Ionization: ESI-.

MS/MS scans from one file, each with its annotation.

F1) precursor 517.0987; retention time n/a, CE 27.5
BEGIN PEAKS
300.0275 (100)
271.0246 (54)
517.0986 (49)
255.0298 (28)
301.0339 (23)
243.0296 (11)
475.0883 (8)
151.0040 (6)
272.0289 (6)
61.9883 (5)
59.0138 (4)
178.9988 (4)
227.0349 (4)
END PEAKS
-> Likely formula C24H22O13 ([M-H]-, ion C24H21O13-).
Assigned peaks: 243.0296 C13H7O5-; 300.0275 C15H8O7-•; 475.0883 C22H19O12- (loss of C2H2O); 517.0986 C24H21O13- precursor

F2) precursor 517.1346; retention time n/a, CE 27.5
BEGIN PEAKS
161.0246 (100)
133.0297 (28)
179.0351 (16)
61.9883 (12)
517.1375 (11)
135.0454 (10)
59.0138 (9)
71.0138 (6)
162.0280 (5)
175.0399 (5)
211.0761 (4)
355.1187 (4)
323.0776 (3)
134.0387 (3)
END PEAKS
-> The ion is C25H25O12-. Class: Cinnamic acids and derivatives.
Assigned peaks: 59.0138 C2H3O2-; 71.0138 C3H3O2-; 133.0297 C8H5O2-; 135.0454 C8H7O2-; 161.0246 C9H5O3-; 175.0399 C10H7O3-; 179.0351 C9H7O4-; 517.1375 C25H25O12- precursor

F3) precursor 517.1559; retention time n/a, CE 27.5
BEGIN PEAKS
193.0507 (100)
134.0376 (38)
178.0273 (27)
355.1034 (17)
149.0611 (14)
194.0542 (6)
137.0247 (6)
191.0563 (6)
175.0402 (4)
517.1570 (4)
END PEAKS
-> Likely formula C22H30O14 ([M-H]-, ion C22H29O14-).
Assigned peaks: 134.0376 C8H6O2-•; 137.0247 C7H5O3-; 149.0611 C9H9O2-; 175.0402 C10H7O3-; 178.0273 C9H6O4-•; 191.0563 C7H11O6-; 193.0507 C10H9O4-; 355.1034 C16H19O9-; 517.1570 C22H29O14- precursor

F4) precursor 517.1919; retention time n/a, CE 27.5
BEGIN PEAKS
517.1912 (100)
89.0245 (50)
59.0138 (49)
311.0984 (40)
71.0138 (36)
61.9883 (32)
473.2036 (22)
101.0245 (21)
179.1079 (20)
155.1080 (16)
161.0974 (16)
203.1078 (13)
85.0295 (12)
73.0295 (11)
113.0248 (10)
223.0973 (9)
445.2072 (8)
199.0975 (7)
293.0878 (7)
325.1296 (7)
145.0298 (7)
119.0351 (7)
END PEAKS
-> The ion is C23H33O13-.
Assigned peaks: 59.0138 C2H3O2-; 71.0138 C3H3O2-; 73.0295 C3H5O2-; 85.0295 C4H5O2-; 89.0245 C3H5O3-; 101.0245 C4H5O3-; 113.0248 C5H5O3-; 119.0351 C4H7O4-; 145.0298 C9H5O2-; 155.1080 C9H15O2-; 161.0974 C11H13O-; 179.1079 C11H15O2-; 199.0975 C10H15O4-; 203.1078 C13H15O2-; 223.0973 C12H15O4-; 293.0878 C11H17O9-; 311.0984 C11H19O10-; 325.1296 C16H21O7-; 445.2072 C21H33O10- (loss of C2O3); 473.2036 C22H33O11- (loss of CO2); 517.1912 C23H33O13- precursor

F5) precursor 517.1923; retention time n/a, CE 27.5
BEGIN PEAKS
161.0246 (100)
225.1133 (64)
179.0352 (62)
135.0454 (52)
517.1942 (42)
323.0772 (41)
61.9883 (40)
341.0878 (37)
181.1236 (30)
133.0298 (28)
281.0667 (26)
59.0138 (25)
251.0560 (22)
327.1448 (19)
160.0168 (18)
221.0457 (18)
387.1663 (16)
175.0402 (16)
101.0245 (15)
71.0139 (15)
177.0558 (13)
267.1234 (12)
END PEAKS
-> The ion is best explained as C23H33O13-.
Assigned peaks: 59.0138 C2H3O2-; 71.0139 C3H3O2-; 101.0245 C4H5O3-; 133.0298 C8H5O2-; 135.0454 C8H7O2-; 161.0246 C9H5O3-; 175.0402 C10H7O3-; 177.0558 C10H9O3-; 179.0352 C9H7O4-; 181.1236 C11H17O2-; 221.0457 C11H9O5-; 225.1133 C12H17O4-; 251.0560 C12H11O6-; 267.1234 C14H19O5-; 281.0667 C13H13O7-; 323.0772 C15H15O8-; 327.1448 C16H23O7-; 341.0878 C15H17O9-; 387.1663 C18H27O9-; 517.1942 C23H33O13- precursor

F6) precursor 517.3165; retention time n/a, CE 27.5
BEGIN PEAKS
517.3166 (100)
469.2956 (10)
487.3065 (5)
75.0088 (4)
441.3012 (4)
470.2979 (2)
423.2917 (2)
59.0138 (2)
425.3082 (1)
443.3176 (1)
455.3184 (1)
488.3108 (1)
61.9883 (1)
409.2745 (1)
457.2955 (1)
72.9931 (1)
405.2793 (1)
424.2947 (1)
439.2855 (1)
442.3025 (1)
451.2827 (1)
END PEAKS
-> The ion is C30H45O7-.
Assigned peaks: 59.0138 C2H3O2-; 72.9931 C2HO3-; 75.0088 C2H3O3-; 405.2793 C28H37O2-; 409.2745 C27H37O3-; 423.2917 C28H39O3- (loss of C2H6O4); 425.3082 C28H41O3- (loss of C2H4O4); 439.2855 C28H39O4- (loss of C2H6O3); 441.3012 C28H41O4- (loss of C2H4O3); 443.3176 C28H43O4- (loss of C2H2O3); 455.3184 C29H43O4- (loss of CH2O3); 457.2955 C28H41O5- (loss of C2H4O2); 469.2956 C29H41O5- (loss of CH4O2); 487.3065 C29H43O6- (loss of CH2O); 517.3166 C30H45O7- precursor

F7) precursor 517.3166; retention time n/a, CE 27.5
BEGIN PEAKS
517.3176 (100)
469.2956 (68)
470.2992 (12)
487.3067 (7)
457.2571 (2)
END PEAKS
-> The ion is C30H45O7-.
Assigned peaks: 469.2956 C29H41O5- (loss of CH4O2); 487.3067 C29H43O6- (loss of CH2O); 517.3176 C30H45O7- precursor

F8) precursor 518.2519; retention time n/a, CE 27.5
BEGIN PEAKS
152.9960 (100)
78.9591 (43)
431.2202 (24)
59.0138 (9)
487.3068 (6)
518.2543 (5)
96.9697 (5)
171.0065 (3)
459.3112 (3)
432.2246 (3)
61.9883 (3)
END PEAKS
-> [M-H]- of LPS 18:3, C24H42NO9P.
Assigned peaks: 59.0138 C2H3O2-; 78.9591 O3P-; 96.9697 H2O4P-; 152.9960 C3H6O5P-; 431.2202 C21H36O7P- (loss of C3H5NO2); 518.2543 C24H41NO9P- precursor

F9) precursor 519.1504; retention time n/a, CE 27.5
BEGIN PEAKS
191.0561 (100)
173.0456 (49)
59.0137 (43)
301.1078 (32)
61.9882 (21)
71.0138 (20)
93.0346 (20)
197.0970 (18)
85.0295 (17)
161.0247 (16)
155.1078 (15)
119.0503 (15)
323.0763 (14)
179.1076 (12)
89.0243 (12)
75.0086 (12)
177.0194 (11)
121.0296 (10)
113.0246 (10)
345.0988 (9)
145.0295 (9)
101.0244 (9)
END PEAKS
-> The ion is C25H27O12-.
Assigned peaks: 59.0137 C2H3O2-; 71.0138 C3H3O2-; 75.0086 C2H3O3-; 85.0295 C4H5O2-; 89.0243 C3H5O3-; 93.0346 C6H5O-; 101.0244 C4H5O3-; 113.0246 C5H5O3-; 119.0503 C8H7O-; 121.0296 C7H5O2-; 145.0295 C9H5O2-; 155.1078 C9H15O2-; 161.0247 C9H5O3-; 173.0456 C7H9O5-; 177.0194 C9H5O4-; 179.1076 C11H15O2-; 191.0561 C7H11O6-; 197.0970 C14H13O-; 301.1078 C17H17O5-; 323.0763 C15H15O8-; 345.0988 C18H17O7-

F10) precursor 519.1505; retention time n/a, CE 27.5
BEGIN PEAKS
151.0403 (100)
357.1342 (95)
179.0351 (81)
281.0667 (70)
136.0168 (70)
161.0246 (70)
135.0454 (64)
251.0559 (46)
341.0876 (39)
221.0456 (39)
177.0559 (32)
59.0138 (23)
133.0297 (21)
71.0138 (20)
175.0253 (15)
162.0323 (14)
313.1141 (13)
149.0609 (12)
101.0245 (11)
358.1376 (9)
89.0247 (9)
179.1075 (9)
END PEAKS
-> Likely formula C25H28O12 ([M-H]-, ion C25H27O12-).
Assigned peaks: 59.0138 C2H3O2-; 71.0138 C3H3O2-; 89.0247 C3H5O3-; 101.0245 C4H5O3-; 133.0297 C8H5O2-; 135.0454 C8H7O2-; 136.0168 C7H4O3-•; 149.0609 C9H9O2-; 151.0403 C8H7O3-; 161.0246 C9H5O3-; 162.0323 C9H6O3-•; 175.0253 C6H7O6-; 177.0559 C10H9O3-; 179.0351 C9H7O4-; 179.1075 C11H15O2-; 221.0456 C11H9O5-; 251.0559 C12H11O6-; 281.0667 C13H13O7-; 341.0876 C15H17O9-; 357.1342 C20H21O6-
Chance of each structure for C25H28O12 [M-H]-: COc1cc(C2OC3C(OC2CO)OC(COC(=O)C=Cc2ccc(O)c(O)c2)C(O)C3O)ccc1O (in silico): 9%; C=CC1C(OC2OC(COC(=O)C=Cc3ccc(O)c(O)c3)C(O)C(O)C2O)OC=C2C(=O)OCCC21 (in silico): 5%; none of these: 86%

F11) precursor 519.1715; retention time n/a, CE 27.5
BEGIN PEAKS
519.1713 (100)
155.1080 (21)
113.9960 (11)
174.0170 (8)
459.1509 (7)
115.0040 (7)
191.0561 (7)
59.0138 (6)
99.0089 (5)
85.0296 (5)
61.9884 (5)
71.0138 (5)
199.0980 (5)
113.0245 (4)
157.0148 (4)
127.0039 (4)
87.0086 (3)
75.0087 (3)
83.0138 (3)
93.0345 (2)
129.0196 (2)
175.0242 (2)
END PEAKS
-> Tentative composition C22H31O14-.
Assigned peaks: 59.0138 C2H3O2-; 71.0138 C3H3O2-; 75.0087 C2H3O3-; 83.0138 C4H3O2-; 85.0296 C4H5O2-; 87.0086 C3H3O3-; 93.0345 C6H5O-; 99.0089 C4H3O3-; 113.0245 C5H5O3-; 113.9960 C4H2O4-•; 115.0040 C4H3O4-; 127.0039 C5H3O4-; 129.0196 C5H5O4-; 155.1080 C9H15O2-; 157.0148 C6H5O5-; 174.0170 C6H6O6-•; 175.0242 C6H7O6-; 191.0561 C7H11O6-; 199.0980 C10H15O4-; 459.1509 C20H27O12- (loss of C2H4O2); 519.1713 C22H31O14- precursor

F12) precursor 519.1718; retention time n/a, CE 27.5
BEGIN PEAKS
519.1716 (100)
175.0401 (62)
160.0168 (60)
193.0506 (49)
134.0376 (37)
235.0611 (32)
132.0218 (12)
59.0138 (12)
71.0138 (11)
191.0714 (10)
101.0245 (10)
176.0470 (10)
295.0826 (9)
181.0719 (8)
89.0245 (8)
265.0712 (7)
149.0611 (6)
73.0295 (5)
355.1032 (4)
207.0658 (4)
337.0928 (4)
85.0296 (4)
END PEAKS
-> The ion is C22H31O14-. Class: Fatty Acyls.
Assigned peaks: 59.0138 C2H3O2-; 71.0138 C3H3O2-; 73.0295 C3H5O2-; 85.0296 C4H5O2-; 89.0245 C3H5O3-; 101.0245 C4H5O3-; 134.0376 C8H6O2-•; 149.0611 C9H9O2-; 175.0401 C10H7O3-; 181.0719 C6H13O6-; 191.0714 C11H11O3-; 193.0506 C10H9O4-; 207.0658 C11H11O4-; 235.0611 C12H11O5-; 265.0712 C13H13O6-; 295.0826 C14H15O7-; 337.0928 C16H17O8-; 355.1032 C16H19O9-; 519.1716 C22H31O14- precursor

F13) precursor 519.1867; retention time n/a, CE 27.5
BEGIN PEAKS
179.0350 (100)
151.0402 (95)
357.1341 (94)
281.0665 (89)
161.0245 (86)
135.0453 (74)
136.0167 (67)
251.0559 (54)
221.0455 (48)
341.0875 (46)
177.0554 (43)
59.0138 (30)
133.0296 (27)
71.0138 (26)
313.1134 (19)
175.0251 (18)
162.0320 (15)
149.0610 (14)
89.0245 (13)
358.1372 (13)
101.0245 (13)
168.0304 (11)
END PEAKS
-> Likely formula C26H32O11 ([M-H]-, ion C26H31O11-).
Assigned peaks: 59.0138 C2H3O2-; 71.0138 C3H3O2-; 89.0245 C3H5O3-; 101.0245 C4H5O3-; 133.0296 C8H5O2-; 135.0453 C8H7O2-; 136.0167 C7H4O3-•; 149.0610 C9H9O2-; 151.0402 C8H7O3-; 161.0245 C9H5O3-; 162.0320 C9H6O3-•; 175.0251 C6H7O6-; 177.0554 C10H9O3-; 179.0350 C9H7O4-; 221.0455 C11H9O5-; 251.0559 C12H11O6-; 281.0665 C13H13O7-; 313.1134 C11H21O10-; 341.0875 C15H17O9-; 357.1341 C20H21O6-
Chance of each structure for C26H32O11 [M-H]-: Symplocosin, COc1cc(C2OCC3C(c4ccc(OC5OC(CO)C(O)C(O)C5O)c(OC)c4)OCC23)ccc1O: 12%; O=C(C=Cc1ccc(O)c(O)c1)OCC1OC(OCCC=CCC2=C(CO)CCC2=O)C(O)C(O)C1O (in silico): 5%; none of these: 83%

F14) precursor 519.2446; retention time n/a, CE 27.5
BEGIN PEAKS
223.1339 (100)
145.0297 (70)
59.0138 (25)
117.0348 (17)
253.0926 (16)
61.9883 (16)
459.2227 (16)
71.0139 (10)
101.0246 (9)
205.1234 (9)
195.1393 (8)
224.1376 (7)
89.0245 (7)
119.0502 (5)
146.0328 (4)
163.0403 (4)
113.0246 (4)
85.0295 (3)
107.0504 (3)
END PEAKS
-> The ion is C24H39O12-.
Assigned peaks: 59.0138 C2H3O2-; 71.0139 C3H3O2-; 89.0245 C3H5O3-; 101.0246 C4H5O3-; 117.0348 C8H5O-; 119.0502 C8H7O-; 145.0297 C9H5O2-; 195.1393 C12H19O2-; 205.1234 C13H17O2-; 223.1339 C13H19O3-; 253.0926 C9H17O8-; 459.2227 C22H35O10- (loss of C2H4O2)

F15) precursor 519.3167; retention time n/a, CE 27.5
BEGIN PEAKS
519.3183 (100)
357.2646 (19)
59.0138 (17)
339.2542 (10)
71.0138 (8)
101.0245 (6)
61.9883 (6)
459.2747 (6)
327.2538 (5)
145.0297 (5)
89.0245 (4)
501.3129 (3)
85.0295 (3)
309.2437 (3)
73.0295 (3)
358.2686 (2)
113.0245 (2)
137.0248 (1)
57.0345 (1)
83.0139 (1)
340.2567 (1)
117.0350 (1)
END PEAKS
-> The ion is C26H47O10-.
Assigned peaks: 57.0345 C3H5O-; 59.0138 C2H3O2-; 71.0138 C3H3O2-; 73.0295 C3H5O2-; 83.0139 C4H3O2-; 85.0295 C4H5O2-; 89.0245 C3H5O3-; 101.0245 C4H5O3-; 113.0245 C5H5O3-; 117.0350 C8H5O-; 137.0248 C7H5O3-; 145.0297 C9H5O2-; 309.2437 C19H33O3-; 327.2538 C19H35O4-; 339.2542 C20H35O4-; 357.2646 C20H37O5-; 519.3183 C26H47O10- precursor

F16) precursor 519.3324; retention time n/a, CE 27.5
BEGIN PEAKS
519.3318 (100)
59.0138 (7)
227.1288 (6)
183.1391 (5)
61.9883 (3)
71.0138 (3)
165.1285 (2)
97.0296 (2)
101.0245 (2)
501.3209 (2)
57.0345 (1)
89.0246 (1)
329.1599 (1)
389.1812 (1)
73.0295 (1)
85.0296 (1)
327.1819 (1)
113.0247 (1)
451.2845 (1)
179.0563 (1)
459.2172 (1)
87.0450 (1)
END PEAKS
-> The ion is C30H47O7-.
Assigned peaks: 57.0345 C3H5O-; 59.0138 C2H3O2-; 71.0138 C3H3O2-; 73.0295 C3H5O2-; 85.0296 C4H5O2-; 87.0450 C4H7O2-; 89.0246 C3H5O3-; 97.0296 C5H5O2-; 101.0245 C4H5O3-; 113.0247 C5H5O3-; 165.1285 C11H17O-; 179.0563 C6H11O6-; 183.1391 C11H19O2-; 227.1288 C12H19O4-; 327.1819 C17H27O6-; 329.1599 C16H25O7-; 451.2845 C29H39O4- (loss of CH8O3); 501.3209 C30H45O6- (loss of H2O); 519.3318 C30H47O7- precursor

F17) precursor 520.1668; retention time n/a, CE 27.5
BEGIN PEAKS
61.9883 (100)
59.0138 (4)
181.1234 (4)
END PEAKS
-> The ion is best explained as C21H30NO14-.

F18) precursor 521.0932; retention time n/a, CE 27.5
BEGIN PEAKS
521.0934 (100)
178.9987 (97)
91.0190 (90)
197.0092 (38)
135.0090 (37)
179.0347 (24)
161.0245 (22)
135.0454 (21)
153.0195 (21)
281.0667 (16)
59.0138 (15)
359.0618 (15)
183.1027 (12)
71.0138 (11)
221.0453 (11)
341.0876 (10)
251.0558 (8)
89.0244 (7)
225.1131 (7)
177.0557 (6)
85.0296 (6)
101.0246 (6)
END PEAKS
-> Likely formula C23H22O14 ([M-H]-, ion C23H21O14-).
Assigned peaks: 59.0138 C2H3O2-; 71.0138 C3H3O2-; 85.0296 C4H5O2-; 89.0244 C3H5O3-; 101.0246 C4H5O3-; 135.0454 C8H7O2-; 153.0195 C7H5O4-; 161.0245 C9H5O3-; 177.0557 C10H9O3-; 179.0347 C9H7O4-; 197.0092 C8H5O6-; 221.0453 C11H9O5-; 251.0558 C12H11O6-; 281.0667 C13H13O7-; 341.0876 C15H17O9-; 359.0618 C14H15O11-; 521.0934 C23H21O14- precursor

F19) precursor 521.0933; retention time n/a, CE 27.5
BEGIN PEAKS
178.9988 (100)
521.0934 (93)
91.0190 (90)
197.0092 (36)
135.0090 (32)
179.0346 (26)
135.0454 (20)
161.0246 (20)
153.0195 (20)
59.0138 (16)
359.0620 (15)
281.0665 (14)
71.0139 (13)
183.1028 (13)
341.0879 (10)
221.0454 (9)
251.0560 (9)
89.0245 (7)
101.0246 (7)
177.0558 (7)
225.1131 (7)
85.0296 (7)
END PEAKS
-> Likely formula C23H22O14 ([M-H]-, ion C23H21O14-).
Assigned peaks: 59.0138 C2H3O2-; 71.0139 C3H3O2-; 85.0296 C4H5O2-; 89.0245 C3H5O3-; 101.0246 C4H5O3-; 135.0454 C8H7O2-; 153.0195 C7H5O4-; 161.0246 C9H5O3-; 177.0558 C10H9O3-; 179.0346 C9H7O4-; 197.0092 C8H5O6-; 221.0454 C11H9O5-; 251.0560 C12H11O6-; 281.0665 C13H13O7-; 341.0879 C15H17O9-; 359.0620 C14H15O11-; 521.0934 C23H21O14- precursor

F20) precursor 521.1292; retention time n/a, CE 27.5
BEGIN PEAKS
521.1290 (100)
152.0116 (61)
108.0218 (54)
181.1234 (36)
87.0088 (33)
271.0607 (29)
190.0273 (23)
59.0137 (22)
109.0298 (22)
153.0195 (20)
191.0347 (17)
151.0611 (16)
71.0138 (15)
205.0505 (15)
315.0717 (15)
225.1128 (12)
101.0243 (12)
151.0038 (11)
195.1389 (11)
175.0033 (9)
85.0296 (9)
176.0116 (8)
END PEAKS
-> The ion is C24H25O13-.
Assigned peaks: 59.0137 C2H3O2-; 71.0138 C3H3O2-; 85.0296 C4H5O2-; 87.0088 C3H3O3-; 101.0243 C4H5O3-; 108.0218 C6H4O2-•; 109.0298 C6H5O2-; 151.0611 C5H11O5-; 152.0116 C7H4O4-•; 153.0195 C7H5O4-; 181.1234 C11H17O2-; 190.0273 C10H6O4-•; 191.0347 C10H7O4-; 195.1389 C12H19O2-; 205.0505 C11H9O4-; 225.1128 C12H17O4-; 271.0607 C15H11O5-; 315.0717 C13H15O9-; 521.1290 C24H25O13- precursor

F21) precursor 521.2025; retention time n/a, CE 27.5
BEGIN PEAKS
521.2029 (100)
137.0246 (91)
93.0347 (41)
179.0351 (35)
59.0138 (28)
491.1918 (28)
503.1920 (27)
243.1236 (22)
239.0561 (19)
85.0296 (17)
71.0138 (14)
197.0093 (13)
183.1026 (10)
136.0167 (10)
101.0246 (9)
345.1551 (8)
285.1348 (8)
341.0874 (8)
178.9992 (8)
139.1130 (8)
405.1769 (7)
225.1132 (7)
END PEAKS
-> Likely formula C26H34O11 ([M-H]-, ion C26H33O11-).
Assigned peaks: 59.0138 C2H3O2-; 71.0138 C3H3O2-; 85.0296 C4H5O2-; 93.0347 C6H5O-; 101.0246 C4H5O3-; 136.0167 C7H4O3-•; 137.0246 C7H5O3-; 139.1130 C9H15O-; 179.0351 C9H7O4-; 183.1026 C10H15O3-; 197.0093 C8H5O6-; 225.1132 C12H17O4-; 239.0561 C11H11O6-; 243.1236 C12H19O5-; 285.1348 C14H21O6-; 341.0874 C15H17O9-; 345.1551 C16H25O8-; 405.1769 C18H29O10-; 491.1918 C25H31O10- (loss of CH2O); 503.1920 C26H31O10- (loss of H2O); 521.2029 C26H33O11- precursor

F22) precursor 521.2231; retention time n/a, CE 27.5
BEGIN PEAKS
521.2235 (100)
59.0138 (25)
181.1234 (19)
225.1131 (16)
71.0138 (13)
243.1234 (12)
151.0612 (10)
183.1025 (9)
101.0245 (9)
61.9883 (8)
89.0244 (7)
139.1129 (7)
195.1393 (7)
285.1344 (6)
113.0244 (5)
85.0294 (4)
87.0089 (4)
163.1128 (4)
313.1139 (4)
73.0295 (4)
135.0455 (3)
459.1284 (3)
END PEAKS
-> The ion is C23H37O13-.
Assigned peaks: 59.0138 C2H3O2-; 71.0138 C3H3O2-; 73.0295 C3H5O2-; 85.0294 C4H5O2-; 87.0089 C3H3O3-; 89.0244 C3H5O3-; 101.0245 C4H5O3-; 113.0244 C5H5O3-; 135.0455 C8H7O2-; 139.1129 C9H15O-; 151.0612 C5H11O5-; 163.1128 C11H15O-; 181.1234 C11H17O2-; 183.1025 C10H15O3-; 195.1393 C12H19O2-; 225.1131 C12H17O4-; 243.1234 C12H19O5-; 285.1344 C14H21O6-; 313.1139 C11H21O10-; 521.2235 C23H37O13- precursor

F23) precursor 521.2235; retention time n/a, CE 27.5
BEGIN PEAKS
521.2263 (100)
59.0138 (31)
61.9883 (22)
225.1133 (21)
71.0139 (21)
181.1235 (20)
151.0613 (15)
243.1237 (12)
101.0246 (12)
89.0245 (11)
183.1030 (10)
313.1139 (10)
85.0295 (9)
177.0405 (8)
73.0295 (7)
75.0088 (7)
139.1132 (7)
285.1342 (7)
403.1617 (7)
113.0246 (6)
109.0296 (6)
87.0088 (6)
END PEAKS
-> The ion is C23H37O13-.
Assigned peaks: 59.0138 C2H3O2-; 71.0139 C3H3O2-; 73.0295 C3H5O2-; 75.0088 C2H3O3-; 85.0295 C4H5O2-; 87.0088 C3H3O3-; 89.0245 C3H5O3-; 101.0246 C4H5O3-; 109.0296 C6H5O2-; 113.0246 C5H5O3-; 139.1132 C9H15O-; 151.0613 C5H11O5-; 177.0405 C6H9O6-; 181.1235 C11H17O2-; 183.1030 C10H15O3-; 225.1133 C12H17O4-; 243.1237 C12H19O5-; 285.1342 C14H21O6-; 313.1139 C11H21O10-; 403.1617 C18H27O10-; 521.2263 C23H37O13- precursor

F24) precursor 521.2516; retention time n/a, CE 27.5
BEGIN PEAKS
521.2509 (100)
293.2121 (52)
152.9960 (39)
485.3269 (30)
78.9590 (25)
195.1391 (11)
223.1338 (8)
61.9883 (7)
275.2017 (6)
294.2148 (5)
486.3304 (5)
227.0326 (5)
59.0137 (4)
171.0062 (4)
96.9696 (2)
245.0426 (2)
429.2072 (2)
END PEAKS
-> The ion is C24H42O10P-. Class: Glycerophospholipids.
Assigned peaks: 59.0137 C2H3O2-; 78.9590 O3P-; 96.9696 H2O4P-; 152.9960 C3H6O5P-; 171.0062 C3H8O6P-; 195.1391 C12H19O2-; 223.1338 C13H19O3-; 227.0326 C6H12O7P-; 275.2017 C18H27O2-; 293.2121 C18H29O3-; 521.2509 C24H42O10P- precursor

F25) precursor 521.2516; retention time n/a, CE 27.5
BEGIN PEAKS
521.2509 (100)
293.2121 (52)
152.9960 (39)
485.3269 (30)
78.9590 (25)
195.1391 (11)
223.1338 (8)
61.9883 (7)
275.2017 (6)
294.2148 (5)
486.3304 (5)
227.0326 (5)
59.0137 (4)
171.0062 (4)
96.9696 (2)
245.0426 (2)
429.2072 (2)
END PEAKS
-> The ion is C24H42O10P-.
Assigned peaks: 59.0137 C2H3O2-; 78.9590 O3P-; 96.9696 H2O4P-; 152.9960 C3H6O5P-; 171.0062 C3H8O6P-; 195.1391 C12H19O2-; 223.1338 C13H19O3-; 227.0326 C6H12O7P-; 275.2017 C18H27O2-; 293.2121 C18H29O3-; 521.2509 C24H42O10P- precursor
